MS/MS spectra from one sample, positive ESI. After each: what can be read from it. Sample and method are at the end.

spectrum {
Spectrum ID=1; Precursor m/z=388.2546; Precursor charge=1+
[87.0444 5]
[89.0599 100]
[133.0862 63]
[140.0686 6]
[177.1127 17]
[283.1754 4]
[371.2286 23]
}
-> [M+NH4]+ of C16H34O9: Octaethylene glycol, OCCOCCOCCOCCOCCOCCOCCOCCO, or an isomer much like it. Class: Organooxygen compounds. Estimated probability 0.93. Elutes at 116 s.
Peak formulas, by exact mass: 87.0444 C4H7O2+; 89.0599 C4H9O2+; 133.0862 C6H13O3+; 177.1127 C8H17O4+; 371.2286 C16H35O9+ (NH3 lost)
Ranked candidates for C16H34O9 [M+NH4]+: Octaethylene glycol, OCCOCCOCCOCCOCCOCCOCCOCCO: 0.45; none of these: 0.55

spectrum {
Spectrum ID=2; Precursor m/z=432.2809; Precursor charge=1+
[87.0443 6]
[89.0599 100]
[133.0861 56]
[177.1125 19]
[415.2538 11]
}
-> [M+NH4]+ of C18H38O10: Nonaethylene glycol, OCCOCCOCCOCCOCCOCCOCCOCCOCCO, or an isomer much like it. Class: Organooxygen compounds. Estimated probability 0.94. Elutes at 117 s.
Peak formulas, by exact mass: 87.0443 C4H7O2+; 89.0599 C4H9O2+; 133.0861 C6H13O3+; 177.1125 C8H17O4+; 415.2538 C18H39O10+ (NH3 lost)
Ranked candidates for C18H38O10 [M+NH4]+: Nonaethylene glycol, OCCOCCOCCOCCOCCOCCOCCOCCOCCO: 0.44; none of these: 0.56

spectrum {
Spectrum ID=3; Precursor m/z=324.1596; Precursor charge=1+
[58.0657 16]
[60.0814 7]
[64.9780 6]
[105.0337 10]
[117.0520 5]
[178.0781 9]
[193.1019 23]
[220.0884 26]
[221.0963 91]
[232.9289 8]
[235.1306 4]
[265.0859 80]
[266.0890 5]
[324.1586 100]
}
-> Composition C20H22NO3+; not identified further. Estimated probability 1.00. Elutes at 120 s.
Peak formulas, by exact mass: 58.0657 C3H8N+; 60.0814 C3H10N+; 105.0337 C7H5O+; 193.1019 C15H13+; 220.0884 C16H12O+•; 221.0963 C16H13O+; 265.0859 C17H13O3+ (C3H9N lost); 324.1586 precursor

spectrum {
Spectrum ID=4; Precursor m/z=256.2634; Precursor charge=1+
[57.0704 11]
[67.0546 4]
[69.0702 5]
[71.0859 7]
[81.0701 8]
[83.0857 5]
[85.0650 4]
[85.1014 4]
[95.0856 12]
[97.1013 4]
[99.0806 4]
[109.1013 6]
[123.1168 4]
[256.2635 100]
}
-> C16H34NO+; most likely C16H33NO as [M+H]+. No structure assigned. Estimated probability 0.94. Elutes at 136 s.
Peak formulas, by exact mass: 57.0704 C4H9+; 67.0546 C5H7+; 69.0702 C5H9+; 71.0859 C5H11+; 81.0701 C6H9+; 83.0857 C6H11+; 85.0650 C5H9O+; 85.1014 C6H13+; 95.0856 C7H11+; 97.1013 C7H13+; 99.0806 C6H11O+; 109.1013 C8H13+; 123.1168 C9H15+; 256.2635 precursor
Ranked candidates for C16H33NO [M+H]+: 1-aminohexadecan-6-one, CCCCCCCCCCC(=O)CCCCCN: 0.07; 1-aminohexadecan-4-one, CCCCCCCCCCCCC(=O)CCCN: 0.04; none of these: 0.89

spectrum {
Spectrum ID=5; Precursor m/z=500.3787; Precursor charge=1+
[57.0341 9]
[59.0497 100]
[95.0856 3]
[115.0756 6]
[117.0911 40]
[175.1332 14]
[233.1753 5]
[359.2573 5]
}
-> [M+NH4]+ of C24H50O9: PPG (8), CC(O)COC(C)COC(C)COC(C)COC(C)COC(C)COC(C)COC(C)CO, or an isomer much like it. Class: Organooxygen compounds. Estimated probability 0.98. Elutes at 136 s.
Peak formulas, by exact mass: 57.0341 C3H5O+; 59.0497 C3H7O+; 115.0756 C6H11O2+; 117.0911 C6H13O2+; 175.1332 C9H19O3+; 233.1753 C12H25O4+
Ranked candidates for C24H50O9 [M+NH4]+: PPG (8), CC(O)COC(C)COC(C)COC(C)COC(C)COC(C)COC(C)COC(C)CO: 0.36; CC(O)COC(C)COC(C)COC(C)COCC(C)OCC(C)OCC(C)OCC(C)O: 0.06; none of these: 0.58

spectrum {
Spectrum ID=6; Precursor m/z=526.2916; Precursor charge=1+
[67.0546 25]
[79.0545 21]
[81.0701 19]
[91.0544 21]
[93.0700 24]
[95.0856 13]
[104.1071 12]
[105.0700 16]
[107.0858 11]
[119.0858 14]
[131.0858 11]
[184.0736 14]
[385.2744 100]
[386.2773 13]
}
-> Composition C27H45NO7P+; not identified further. Class: Glycerophospholipids. Estimated probability 1.00. Elutes at 138 s.
Peak formulas, by exact mass: 67.0546 C5H7+; 79.0545 C6H7+; 81.0701 C6H9+; 91.0544 C7H7+; 93.0700 C7H9+; 95.0856 C7H11+; 104.1071 C5H14NO+; 105.0700 C8H9+; 107.0858 C8H11+; 119.0858 C9H11+; 131.0858 C10H11+; 184.0736 C5H15NO4P+; 385.2744 C25H37O3+

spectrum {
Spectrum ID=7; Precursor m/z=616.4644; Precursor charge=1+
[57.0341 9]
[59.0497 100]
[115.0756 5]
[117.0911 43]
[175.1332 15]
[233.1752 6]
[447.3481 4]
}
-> [M+NH4]+ of C30H62O11: PPG (10), CC(O)COC(C)COC(C)COC(C)COC(C)COC(C)COC(C)COC(C)COC(C)COC(C)CO, or an isomer much like it. Class: Organooxygen compounds. Estimated probability 0.99. Elutes at 139 s.
Peak formulas, by exact mass: 57.0341 C3H5O+; 59.0497 C3H7O+; 115.0756 C6H11O2+; 117.0911 C6H13O2+; 175.1332 C9H19O3+; 233.1752 C12H25O4+
Ranked candidates for C30H62O11 [M+NH4]+: PPG (10), CC(O)COC(C)COC(C)COC(C)COC(C)COC(C)COC(C)COC(C)COC(C)COC(C)CO: 0.41; CC(O)COC(C)COC(C)COC(C)COC(C)COCC(C)OCC(C)OCC(C)OCC(C)OCC(C)O: 0.06; none of these: 0.53

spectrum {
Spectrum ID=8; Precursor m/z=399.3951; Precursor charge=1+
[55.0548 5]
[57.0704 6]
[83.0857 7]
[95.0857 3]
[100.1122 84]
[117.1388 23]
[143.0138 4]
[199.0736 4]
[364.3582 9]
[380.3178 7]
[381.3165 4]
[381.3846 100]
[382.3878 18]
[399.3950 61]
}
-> Composition C24H51N2O2+; not identified further. Class: Fatty Acyls. Estimated probability 1.00. Elutes at 140 s.
Peak formulas, by exact mass: 55.0548 C4H7+; 57.0704 C4H9+; 83.0857 C6H11+; 100.1122 C6H14N+; 117.1388 C6H17N2+; 364.3582 C24H46NO+ (H2O + NH3 lost); 381.3846 C24H49N2O+ (H2O lost); 399.3950 precursor

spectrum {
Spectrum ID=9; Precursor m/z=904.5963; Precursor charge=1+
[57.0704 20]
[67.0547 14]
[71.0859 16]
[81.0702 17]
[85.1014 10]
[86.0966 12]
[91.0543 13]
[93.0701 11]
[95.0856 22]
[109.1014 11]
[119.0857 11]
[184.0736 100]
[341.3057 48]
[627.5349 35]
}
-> Best ion formula, uncertain: C47H87NO13P+. Estimated probability 0.72. Elutes at 144 s.
Peak formulas, by exact mass: 57.0704 C4H9+; 67.0547 C5H7+; 71.0859 C5H11+; 81.0702 C6H9+; 85.1014 C6H13+; 86.0966 C5H12N+; 91.0543 C7H7+; 93.0701 C7H9+; 95.0856 C7H11+; 109.1014 C8H13+; 119.0857 C9H11+; 184.0736 C5H15NO4P+; 341.3057 C21H41O3+; 627.5349 C41H71O4+

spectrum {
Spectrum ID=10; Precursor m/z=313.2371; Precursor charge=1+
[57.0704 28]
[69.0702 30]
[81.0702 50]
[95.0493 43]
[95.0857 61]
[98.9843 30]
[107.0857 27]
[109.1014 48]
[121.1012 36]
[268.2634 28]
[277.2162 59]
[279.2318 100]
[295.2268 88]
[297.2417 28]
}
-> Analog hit: FA 18:2;O | [M+H-H2O]+ | delta +34.0055 | +H2O2. (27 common, 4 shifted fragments) That gives C18H33O4+. Treat the relationship as a lead only. Elutes at 145 s.
Peak formulas, by exact mass: 57.0704 C4H9+; 69.0702 C5H9+; 81.0702 C6H9+; 95.0857 C7H11+; 107.0857 C8H11+; 109.1014 C8H13+; 121.1012 C9H13+; 277.2162 C18H29O2+ (2 H2O lost); 295.2268 C18H31O3+ (H2O lost)

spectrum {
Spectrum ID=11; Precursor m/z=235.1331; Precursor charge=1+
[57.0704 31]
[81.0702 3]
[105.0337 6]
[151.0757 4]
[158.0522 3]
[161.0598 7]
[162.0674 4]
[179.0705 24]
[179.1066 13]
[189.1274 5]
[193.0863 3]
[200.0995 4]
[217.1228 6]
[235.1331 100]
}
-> Composition C14H19O3+; not identified further. Estimated probability 1.00. Elutes at 145 s.
Peak formulas, by exact mass: 57.0704 C4H9+; 81.0702 C6H9+; 105.0337 C7H5O+; 151.0757 C9H11O2+ (C5H8O lost); 161.0598 C10H9O2+ (C4H10O lost); 162.0674 C10H10O2+•; 179.0705 C10H11O3+ (C4H8 lost); 179.1066 C11H15O2+ (C3H4O lost); 189.1274 C13H17O+ (CH2O2 lost); 193.0863 C11H13O3+ (C3H6 lost); 217.1228 C14H17O2+ (H2O lost); 235.1331 precursor

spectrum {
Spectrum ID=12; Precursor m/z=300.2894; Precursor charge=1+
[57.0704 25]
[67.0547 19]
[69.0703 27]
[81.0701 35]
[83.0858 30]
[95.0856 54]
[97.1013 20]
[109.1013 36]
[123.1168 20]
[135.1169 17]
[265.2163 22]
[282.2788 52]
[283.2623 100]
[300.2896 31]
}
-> C18H38NO2+; most likely C18H37NO2 as [M+H]+. No structure assigned. Estimated probability 0.85. Elutes at 146 s.
Peak formulas, by exact mass: 57.0704 C4H9+; 67.0547 C5H7+; 69.0703 C5H9+; 81.0701 C6H9+; 83.0858 C6H11+; 95.0856 C7H11+; 97.1013 C7H13+; 109.1013 C8H13+; 123.1168 C9H15+; 135.1169 C10H15+; 282.2788 C18H36NO+ (H2O lost); 283.2623 C18H35O2+ (NH3 lost); 300.2896 precursor
Ranked candidates for C18H37NO2 [M+H]+: Palmitoylethanolamide, CCCCCCCCCCCCCCCC(=O)NCCO: 0.17; N-(3-hydroxypropyl)pentadecanamide, CCCCCCCCCCCCCCC(=O)NCCCO: 0.05; none of these: 0.78

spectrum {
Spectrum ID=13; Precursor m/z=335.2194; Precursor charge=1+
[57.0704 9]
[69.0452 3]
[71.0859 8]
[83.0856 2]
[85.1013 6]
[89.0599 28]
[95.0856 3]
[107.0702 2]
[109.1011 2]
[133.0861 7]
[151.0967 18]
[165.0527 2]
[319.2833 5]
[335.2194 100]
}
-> Composition C18H32NaO4+; not identified further. This ion alone may not settle the call. Estimated probability 0.96. Elutes at 147 s.
Peak formulas, by exact mass: 57.0704 C4H9+; 71.0859 C5H11+; 83.0856 C6H11+; 85.1013 C6H13+; 95.0856 C7H11+; 107.0702 C4H11O3+; 109.1011 C8H13+; 151.0967 C6H15O4+; 165.0527 C7H10NaO3+; 335.2194 precursor

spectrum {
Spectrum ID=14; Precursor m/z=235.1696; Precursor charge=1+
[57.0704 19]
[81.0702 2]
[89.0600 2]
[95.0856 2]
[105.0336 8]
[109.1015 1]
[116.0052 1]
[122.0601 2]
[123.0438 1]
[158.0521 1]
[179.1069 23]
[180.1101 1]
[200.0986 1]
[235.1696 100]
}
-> Composition C15H23O2+; not identified further. Estimated probability 1.00. Elutes at 149 s.
Peak formulas, by exact mass: 57.0704 C4H9+; 81.0702 C6H9+; 95.0856 C7H11+; 105.0336 C7H5O+; 109.1015 C8H13+; 179.1069 C11H15O2+ (C4H8 lost); 235.1696 precursor

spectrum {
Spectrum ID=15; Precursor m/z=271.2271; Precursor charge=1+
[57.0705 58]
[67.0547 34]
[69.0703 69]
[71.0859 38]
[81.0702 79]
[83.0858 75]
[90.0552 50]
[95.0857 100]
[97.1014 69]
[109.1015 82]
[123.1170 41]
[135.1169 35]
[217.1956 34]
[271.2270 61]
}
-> C16H31O3+; most likely C16H30O3 as [M+H]+. No structure assigned. Class: Fatty Acyls. Estimated probability 0.92. Elutes at 151 s.
Peak formulas, by exact mass: 57.0705 C4H9+; 67.0547 C5H7+; 69.0703 C5H9+; 71.0859 C5H11+; 81.0702 C6H9+; 83.0858 C6H11+; 95.0857 C7H11+; 97.1014 C7H13+; 109.1015 C8H13+; 123.1170 C9H15+; 135.1169 C10H15+; 217.1956 C16H25+ (3 H2O lost); 271.2270 precursor

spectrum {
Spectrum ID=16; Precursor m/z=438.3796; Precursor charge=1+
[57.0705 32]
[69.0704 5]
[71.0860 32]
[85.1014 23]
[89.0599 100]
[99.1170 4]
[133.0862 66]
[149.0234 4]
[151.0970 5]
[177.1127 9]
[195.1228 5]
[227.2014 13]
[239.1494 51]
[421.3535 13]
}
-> C23H52NO6+; most likely C23H48O6 as [M+NH4]+. No structure assigned. Class: Organooxygen compounds. Estimated probability 0.98. Elutes at 151 s.
Peak formulas, by exact mass: 57.0705 C4H9+; 69.0704 C5H9+; 71.0860 C5H11+; 85.1014 C6H13+; 99.1170 C7H15+; 151.0970 C6H15O4+; 195.1228 C8H19O5+; 227.2014 C14H27O2+; 239.1494 C10H23O6+; 421.3535 C23H49O6+ (NH3 lost)
Ranked candidates for C23H48O6 [M+NH4]+: 2-[2-[2-[2-(2-tridecoxyethoxy)ethoxy]ethoxy]ethoxy]ethanol, CCCCCCCCCCCCCOCCOCCOCCOCCOCCO: 0.30; none of these: 0.70

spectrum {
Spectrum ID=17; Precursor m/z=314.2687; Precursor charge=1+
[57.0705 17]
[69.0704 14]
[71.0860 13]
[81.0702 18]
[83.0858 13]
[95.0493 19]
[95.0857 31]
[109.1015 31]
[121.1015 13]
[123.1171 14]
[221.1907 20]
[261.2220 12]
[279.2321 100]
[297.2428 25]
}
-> Composition C18H36NO3+; not identified further. Estimated probability 1.00. Elutes at 152 s.
Peak formulas, by exact mass: 57.0705 C4H9+; 69.0704 C5H9+; 71.0860 C5H11+; 81.0702 C6H9+; 83.0858 C6H11+; 95.0493 C6H7O+; 95.0857 C7H11+; 109.1015 C8H13+; 121.1015 C9H13+; 123.1171 C9H15+; 221.1907 C15H25O+ (C3H11NO2 lost); 261.2220 C18H29O+ (2 H2O + NH3 lost); 279.2321 C18H31O2+ (H2O + NH3 lost); 297.2428 C18H33O3+ (NH3 lost)

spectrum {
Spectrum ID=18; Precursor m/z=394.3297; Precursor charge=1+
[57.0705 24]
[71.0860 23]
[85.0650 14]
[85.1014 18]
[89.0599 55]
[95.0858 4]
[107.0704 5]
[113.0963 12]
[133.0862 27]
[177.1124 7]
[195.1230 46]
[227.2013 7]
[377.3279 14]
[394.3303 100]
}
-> Composition C22H45NNaO3+; not identified further. This ion alone may not settle the call. Estimated probability 0.96. Elutes at 153 s.
Peak formulas, by exact mass: 57.0705 C4H9+; 71.0860 C5H11+; 85.0650 C5H9O+; 85.1014 C6H13+; 95.0858 C7H11+; 107.0704 C4H11O3+; 113.0963 C7H13O+; 227.2013 C14H27O2+; 394.3303 precursor

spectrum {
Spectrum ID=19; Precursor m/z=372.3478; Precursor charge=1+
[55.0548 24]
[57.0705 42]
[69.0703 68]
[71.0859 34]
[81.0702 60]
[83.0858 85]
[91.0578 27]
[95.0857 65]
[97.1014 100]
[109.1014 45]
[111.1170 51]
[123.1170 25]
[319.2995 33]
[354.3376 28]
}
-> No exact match. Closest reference: FA 22:1 amide ([M+H]+ 338.3417), shifted by +34.0055 (+H2O2). (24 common, 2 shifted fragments) Formula C22H45NO3, [M+H]+. The formula is firmer than the structure. Elutes at 154 s.
Peak formulas, by exact mass: 55.0548 C4H7+; 57.0705 C4H9+; 69.0703 C5H9+; 71.0859 C5H11+; 81.0702 C6H9+; 83.0858 C6H11+; 95.0857 C7H11+; 97.1014 C7H13+; 109.1014 C8H13+; 111.1170 C8H15+; 123.1170 C9H15+

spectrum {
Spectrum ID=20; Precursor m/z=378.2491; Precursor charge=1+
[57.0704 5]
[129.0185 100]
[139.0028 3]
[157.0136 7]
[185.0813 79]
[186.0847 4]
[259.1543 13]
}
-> C18H32O7, seen as [M+NH4]+. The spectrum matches Tributyl citrate, CCCCOC(=O)CC(O)(CC(=O)OCCCC)C(=O)OCCCC (MSI level 2). (Carboxylic acids and derivatives). Elutes at 155 s.
Peak formulas, by exact mass: 57.0704 C4H9+ (*CCCC); 129.0185 C5H5O4+; 157.0136 C6H5O5+; 185.0813 C9H13O4+; 259.1543 C13H23O5+

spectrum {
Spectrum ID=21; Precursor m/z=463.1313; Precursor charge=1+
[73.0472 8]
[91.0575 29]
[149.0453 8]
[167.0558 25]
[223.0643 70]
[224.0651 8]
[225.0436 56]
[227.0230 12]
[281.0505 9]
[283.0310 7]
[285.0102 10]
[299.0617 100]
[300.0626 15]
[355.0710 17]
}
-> Composition C23H22F3N2O3S+; not identified further. Estimated probability 0.99. Elutes at 155 s.
Peak formulas, by exact mass: 91.0575 C4H11S+

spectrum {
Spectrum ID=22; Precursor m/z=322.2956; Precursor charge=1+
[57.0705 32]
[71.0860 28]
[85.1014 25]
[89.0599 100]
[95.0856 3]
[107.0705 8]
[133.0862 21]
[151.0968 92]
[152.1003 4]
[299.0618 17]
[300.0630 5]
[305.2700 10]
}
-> C17H40NO4+; most likely C17H36O4 as [M+NH4]+. No structure assigned. Class: Organooxygen compounds. Estimated probability 0.98. Elutes at 156 s.
Peak formulas, by exact mass: 57.0705 C4H9+; 71.0860 C5H11+; 85.1014 C6H13+; 107.0705 C4H11O3+; 151.0968 C6H15O4+; 305.2700 C17H37O4+ (NH3 lost)
Ranked candidates for C17H36O4 [M+NH4]+: 2-[2-(2-undecoxyethoxy)ethoxy]ethanol, CCCCCCCCCCCOCCOCCOCCO: 0.56; none of these: 0.44

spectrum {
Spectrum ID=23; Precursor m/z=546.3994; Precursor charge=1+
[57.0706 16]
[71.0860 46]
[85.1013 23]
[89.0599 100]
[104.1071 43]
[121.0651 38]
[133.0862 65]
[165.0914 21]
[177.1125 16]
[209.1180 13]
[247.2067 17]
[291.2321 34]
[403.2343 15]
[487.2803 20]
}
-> Composition C29H56NO8+; not identified further. Class: Phenol ethers. Estimated probability 1.00. Elutes at 159 s.
Peak formulas, by exact mass: 57.0706 C4H9+; 71.0860 C5H11+; 85.1013 C6H13+; 121.0651 C8H9O+; 165.0914 C10H13O2+; 209.1180 C12H17O3+; 247.2067 C17H27O+; 291.2321 C19H31O2+; 403.2343 C20H35O8+

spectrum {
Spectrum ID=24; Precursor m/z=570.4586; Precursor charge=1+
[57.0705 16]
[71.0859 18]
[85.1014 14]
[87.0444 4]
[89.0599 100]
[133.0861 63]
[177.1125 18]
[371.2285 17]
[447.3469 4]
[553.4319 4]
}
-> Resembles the [M+NH4]+ spectrum of Polidocanol (CCCCCCCCCCCCOCCOCCOCCOCCOCCOCCOCCOCCOCCO, m/z 600.4681); the precursor differs by -CH2O. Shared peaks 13, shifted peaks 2. That gives C29H60O9 ([M+NH4]+). Treat the relationship as a lead only. Elutes at 163 s.
Peak formulas, by exact mass: 57.0705 C4H9+; 71.0859 C5H11+; 85.1014 C6H13+; 87.0444 C4H7O2+; 89.0599 C4H9O2+; 133.0861 C6H13O3+; 177.1125 C8H17O4+; 553.4319 C29H61O9+ (NH3 lost)

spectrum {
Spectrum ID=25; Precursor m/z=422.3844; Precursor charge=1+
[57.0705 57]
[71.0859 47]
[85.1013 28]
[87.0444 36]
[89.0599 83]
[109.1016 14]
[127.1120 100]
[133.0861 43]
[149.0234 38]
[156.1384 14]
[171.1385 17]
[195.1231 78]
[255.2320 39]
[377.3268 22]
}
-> C23H52NO5+; most likely C23H48O5 as [M+NH4]+. No structure assigned. Estimated probability 0.92. Elutes at 164 s.
Peak formulas, by exact mass: 57.0705 C4H9+; 71.0859 C5H11+; 85.1013 C6H13+; 87.0444 C4H7O2+; 109.1016 C8H13+; 127.1120 C8H15O+; 156.1384 C9H18NO+; 171.1385 C10H19O2+; 195.1231 C8H19O5+; 377.3268 C21H45O5+ (C2H7N lost)
Ranked candidates for C23H48O5 [M+NH4]+: 2-[2-[2-(2-pentadecoxyethoxy)ethoxy]ethoxy]ethanol, CCCCCCCCCCCCCCCOCCOCCOCCOCCO: 0.30; none of these: 0.70

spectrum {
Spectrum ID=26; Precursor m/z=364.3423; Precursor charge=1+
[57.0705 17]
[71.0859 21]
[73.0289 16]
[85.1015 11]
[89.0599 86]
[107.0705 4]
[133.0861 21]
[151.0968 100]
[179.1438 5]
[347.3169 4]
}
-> C20H46NO4+; most likely C20H42O4 as [M+NH4]+. No structure assigned. Class: Organooxygen compounds. Estimated probability 0.95. Elutes at 165 s.
Peak formulas, by exact mass: 57.0705 C4H9+; 71.0859 C5H11+; 73.0289 C3H5O2+; 85.1015 C6H13+; 151.0968 C6H15O4+; 179.1438 C12H19O+; 347.3169 C20H43O4+ (NH3 lost)
Ranked candidates for C20H42O4 [M+NH4]+: 2-[2-(2-tetradecoxyethoxy)ethoxy]ethanol, CCCCCCCCCCCCCCOCCOCCOCCO: 0.55; none of these: 0.45

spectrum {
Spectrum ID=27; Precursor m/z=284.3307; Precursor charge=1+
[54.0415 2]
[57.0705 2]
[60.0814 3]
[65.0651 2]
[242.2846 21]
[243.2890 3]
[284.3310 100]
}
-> Composition C19H42N+; not identified further. Class: Organonitrogen compounds. Estimated probability 1.00. Elutes at 182 s.
Peak formulas, by exact mass: 57.0705 C4H9+; 60.0814 C3H10N+; 242.2846 C16H36N+ (C3H6 lost); 284.3310 precursor

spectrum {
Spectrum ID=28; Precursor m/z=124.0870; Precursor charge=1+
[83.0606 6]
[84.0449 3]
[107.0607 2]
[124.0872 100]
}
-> Composition C6H10N3+; not identified further. Class: Diazines. Estimated probability 1.00. Elutes at 186 s.
Peak formulas, by exact mass: 83.0606 C4H7N2+ (C2H3N lost); 107.0607 C6H7N2+ (NH3 lost); 124.0872 precursor

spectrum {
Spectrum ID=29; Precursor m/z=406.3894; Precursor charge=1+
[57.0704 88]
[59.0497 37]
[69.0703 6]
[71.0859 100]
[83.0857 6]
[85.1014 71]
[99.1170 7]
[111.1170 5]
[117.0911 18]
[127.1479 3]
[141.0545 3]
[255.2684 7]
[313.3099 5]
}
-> C23H52NO4+; most likely C23H48O4 as [M+NH4]+. No structure assigned. Estimated probability 0.96. Elutes at 187 s.
Peak formulas, by exact mass: 57.0704 C4H9+; 59.0497 C3H7O+; 69.0703 C5H9+; 71.0859 C5H11+; 83.0857 C6H11+; 85.1014 C6H13+; 99.1170 C7H15+; 111.1170 C8H15+; 117.0911 C6H13O2+; 313.3099 C20H41O2+ (C3H11NO2 lost)
Ranked candidates for C23H48O4 [M+NH4]+: CCCCCCCCCCCCCCOCC(C)OCC(C)OCC(C)O: 0.48; 2-[2-(2-tetradecoxypropoxy)propoxy]propan-1-ol, CCCCCCCCCCCCCCOC(C)COC(C)COC(C)CO: 0.04; none of these: 0.48

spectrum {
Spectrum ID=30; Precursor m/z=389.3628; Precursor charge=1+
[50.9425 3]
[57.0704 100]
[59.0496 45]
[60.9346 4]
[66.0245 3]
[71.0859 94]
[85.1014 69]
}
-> C23H49O4+; most likely C23H48O4 as [M+H]+. No structure assigned. Estimated probability 0.99. Elutes at 187 s.
Peak formulas, by exact mass: 57.0704 C4H9+; 59.0496 C3H7O+; 71.0859 C5H11+; 85.1014 C6H13+
Ranked candidates for C23H48O4 [M+H]+: CCCCCCCCCCCCCCOCC(C)OCC(C)OCC(C)O: 0.18; 2-[2-(2-tetradecoxypropoxy)propoxy]propan-1-ol, CCCCCCCCCCCCCCOC(C)COC(C)COC(C)CO: 0.06; none of these: 0.76

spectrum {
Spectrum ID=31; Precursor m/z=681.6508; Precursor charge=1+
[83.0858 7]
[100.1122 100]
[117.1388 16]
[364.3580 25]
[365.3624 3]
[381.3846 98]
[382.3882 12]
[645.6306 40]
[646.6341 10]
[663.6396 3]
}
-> C42H85N2O4+; most likely C42H84N2O4 as [M+H]+. No structure assigned. Class: Fatty Acyls. Estimated probability 0.98. Elutes at 191 s.
Peak formulas, by exact mass: 83.0858 C6H11+; 100.1122 C6H14N+; 117.1388 C6H17N2+; 364.3580 C24H46NO+; 381.3846 C24H49N2O+; 645.6306 C42H81N2O2+ (2 H2O lost)
Ranked candidates for C42H84N2O4 [M+H]+: CCCCCCC(O)CCCCCCCCCCC(=O)NCCCCCCNC(=O)CCCCCCCCCCC(O)CCCCCC: 0.30; none of these: 0.70

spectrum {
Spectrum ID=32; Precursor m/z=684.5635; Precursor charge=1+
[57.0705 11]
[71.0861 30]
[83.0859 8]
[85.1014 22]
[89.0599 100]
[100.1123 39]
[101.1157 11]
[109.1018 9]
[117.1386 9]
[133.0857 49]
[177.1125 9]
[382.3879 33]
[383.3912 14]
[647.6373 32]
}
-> Composition C36H78NO10+; not identified further. Class: Organooxygen compounds. Estimated probability 0.93. Elutes at 192 s.
Peak formulas, by exact mass: 57.0705 C4H9+; 71.0861 C5H11+; 83.0859 C6H11+; 85.1014 C6H13+; 109.1018 C8H13+

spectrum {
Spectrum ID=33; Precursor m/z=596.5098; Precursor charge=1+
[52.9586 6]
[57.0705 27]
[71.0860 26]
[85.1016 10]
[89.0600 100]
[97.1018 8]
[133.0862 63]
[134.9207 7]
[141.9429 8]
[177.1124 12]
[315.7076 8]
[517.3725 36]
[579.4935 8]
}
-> C32H70NO8+; most likely C32H66O8 as [M+NH4]+. No structure assigned. Class: Organooxygen compounds. Estimated probability 0.94. Elutes at 193 s.
Peak formulas, by exact mass: 57.0705 C4H9+; 71.0860 C5H11+; 85.1016 C6H13+; 97.1018 C7H13+
Ranked candidates for C32H66O8 [M+NH4]+: CCCCCCCCCCCCCCCCCCOCCOCCOCCOCCOCCOCCOCCO: 0.51; none of these: 0.49
